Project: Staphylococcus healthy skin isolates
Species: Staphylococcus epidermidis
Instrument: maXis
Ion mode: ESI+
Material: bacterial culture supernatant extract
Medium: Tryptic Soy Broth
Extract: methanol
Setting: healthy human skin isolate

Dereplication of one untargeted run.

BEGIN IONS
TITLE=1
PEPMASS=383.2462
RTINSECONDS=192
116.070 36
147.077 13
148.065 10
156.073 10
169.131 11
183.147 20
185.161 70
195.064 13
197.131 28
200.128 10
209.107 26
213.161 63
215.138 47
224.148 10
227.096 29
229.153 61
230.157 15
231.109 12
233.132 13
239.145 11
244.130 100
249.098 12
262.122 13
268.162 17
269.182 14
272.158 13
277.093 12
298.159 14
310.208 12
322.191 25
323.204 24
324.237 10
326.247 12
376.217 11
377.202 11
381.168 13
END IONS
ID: No confident match or formula.

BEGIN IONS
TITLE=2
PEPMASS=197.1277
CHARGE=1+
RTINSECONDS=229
113.071 12 C5H9N2O+
155.089 9
169.133 13 C9H17N2O+
180.100 24 C10H14NO2+
195.119 4
197.128 100 C10H17N2O2+ precursor
END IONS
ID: Ion formula C10H17N2O2+; adduct and structure open.

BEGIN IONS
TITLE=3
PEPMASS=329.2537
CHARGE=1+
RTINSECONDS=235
113.031 1
113.071 2 C5H9N2O+
115.088 2 C5H11N2O+
116.036 1 C4H6NO3+
116.078 2
142.076 1
154.049 2 C7H8NO3+
155.047 2
155.151 2
157.111 2
158.093 12 C6H12N3O2+
159.091 2 C10H11N2+
172.170 3 C10H22NO+
175.111 9 C12H15O+
176.121 5
184.088 1
208.213 1
213.166 1
215.150 1 C9H19N4O2+
215.767 1
216.102 1
245.118 2
251.216 1
266.218 1
269.225 2 C15H29N2O2+
270.208 9 C15H28NO3+
271.223 1
282.100 1
285.173 1
311.247 2 C16H31N4O2+
312.224 2 C16H30N3O3+
313.226 2 C15H29N4O3+
314.222 1
327.147 1
329.256 100 C16H33N4O3+ precursor
END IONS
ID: Likely formula C16H32N4O3 ([M+H]+, ion C16H33N4O3+).
Ranked candidates for C16H32N4O3 [M+H]+: 0.11 C10:0 N-Acyl Arginine, CCCCCCCCCC(=O)NC(CCCNC(=N)N)C(=O)O (in silico); 0.89 none of these

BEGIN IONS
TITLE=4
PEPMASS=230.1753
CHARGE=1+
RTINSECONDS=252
86.076 8
86.093 11
99.081 22 C6H11O+
118.087 11 C5H12NO2+
132.102 100 C6H14NO2+
133.091 9
133.110 18
181.070 3
181.096 17
184.169 33 C11H22NO+
185.159 6
207.048 7
212.167 18
214.094 7
230.177 59 C12H24NO3+ precursor
END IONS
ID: Likely formula C12H23NO3 ([M+H]+, ion C12H24NO3+). Likely class: Carboxylic acids and derivatives.

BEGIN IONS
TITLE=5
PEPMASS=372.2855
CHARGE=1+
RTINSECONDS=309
95.085 12 C7H11+
97.109 4
99.089 6
109.099 6
149.061 4 C9H9O2+
159.074 33 C6H11N2O3+
160.076 5
172.074 4 C11H10NO+
176.102 9 C6H14N3O3+
183.144 5
185.088 4
213.131 5
250.068 5
251.147 4
294.255 3
315.126 4
331.123 4
333.129 4
335.238 7
342.207 4
351.115 4
351.159 3
353.251 4
355.259 100 C19H35N2O4+
356.257 22 C18H34N3O4+
357.258 15
369.074 3
369.167 5
372.284 6 C19H38N3O4+ precursor
END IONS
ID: Likely formula C19H37N3O4 ([M+H]+, ion C19H38N3O4+). Likely class: Carboxylic acids and derivatives.

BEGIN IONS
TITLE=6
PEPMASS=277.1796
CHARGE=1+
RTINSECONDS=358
117.072 7 C9H9+
161.097 60 C11H13O+
162.100 20
165.008 6
165.056 14 C9H9O3+
175.098 10
177.808 4
179.104 9 C11H15O2+
185.093 8
189.094 3
203.108 30 C13H15O2+
204.110 9
219.143 18
221.117 100 C13H17O3+
222.077 8
222.117 6
END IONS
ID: Ion formula C17H25O3+; adduct and structure open.

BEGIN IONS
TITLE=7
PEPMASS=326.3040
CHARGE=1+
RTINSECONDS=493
79.056 13 C6H7+
81.070 9 C6H9+
109.092 7
151.152 9
155.107 11 C9H15O2+
158.964 12
211.159 8
216.185 11
256.260 27 C16H34NO+
267.188 8
267.231 27 C17H31O2+
267.268 72 C18H35O+
268.242 9
268.276 26
284.888 8
285.281 100 C18H37O2+
286.257 6
286.288 9
286.825 9
303.290 16
309.302 6
324.173 14
324.318 9
END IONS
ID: Ion formula C20H40NO2+; adduct and structure open.

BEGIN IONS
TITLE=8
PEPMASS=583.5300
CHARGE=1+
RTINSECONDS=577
95.034 2
103.073 3
113.061 3
133.084 5
137.128 4
155.181 3
207.213 4
219.042 2
225.221 3
243.226 4
271.173 3
271.228 14 C16H31O3+
272.207 3
272.235 3
283.258 2
285.257 5 C21H33+
286.275 3
295.311 2
296.344 3
299.166 2
299.256 100 C18H35O3+
300.265 33
303.286 4
309.185 3
313.265 3
327.293 4 C20H39O3+
328.274 3
341.306 69 C21H41O3+
342.220 3
342.309 32
343.305 4
369.339 4
369.363 3
371.341 2
565.516 44 C36H69O4+
566.522 12
END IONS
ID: Best ion formula, uncertain: C36H71O5+.
